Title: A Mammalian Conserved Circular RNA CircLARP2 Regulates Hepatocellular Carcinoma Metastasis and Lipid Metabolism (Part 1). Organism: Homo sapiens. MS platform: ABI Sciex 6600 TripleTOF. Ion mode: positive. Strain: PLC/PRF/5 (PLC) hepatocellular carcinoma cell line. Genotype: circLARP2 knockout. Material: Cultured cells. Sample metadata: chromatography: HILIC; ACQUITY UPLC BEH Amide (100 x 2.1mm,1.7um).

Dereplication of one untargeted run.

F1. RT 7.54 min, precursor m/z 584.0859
97.028,100.00[C5H5O2+] 405.014,50.54 274.966,14.14 292.977,13.10 307.032,12.76 227.067,5.31 176.994,4.37[C5H6O5P+]
Result: [M+NH4]+ of Uridine diphosphate glucose (C15H24N2O17P2); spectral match. O=c1ccn(C2OC(COP(=O)(O)OP(=O)(O)OC3OC(CO)C(O)C(O)C3O)C(O)C2O)c(=O)[nH]1 No standard was run, so an isomer is possible. Belongs to Nucleosides, nucleotides, and analogues / Pyrimidine nucleotides.

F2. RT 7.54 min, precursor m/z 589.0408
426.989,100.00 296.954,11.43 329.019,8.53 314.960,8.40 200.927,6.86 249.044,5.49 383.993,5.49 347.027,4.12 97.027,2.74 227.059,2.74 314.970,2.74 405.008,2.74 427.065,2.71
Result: Level 3: C15H24N2O17P2 | [M+Na]+ | Uridine diphosphate glucose or isomer | O=c1ccn(C2OC(COP(=O)(O)OP(=O)(O)OC3OC(CO)C(O)C(O)C3O)C(O)C2O)c(=O)[nH]1. Belongs to Pyrimidine nucleotides.

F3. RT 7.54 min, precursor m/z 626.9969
464.959,100.00 464.911,75.00 200.937,50.00 200.923,25.00[C2N2NaO4P2+] 204.085,25.00 384.966,25.00
Result: Composition C15H23KN2NaO17P2+; not identified further. This ion alone may not settle the call. (p = 0.91)
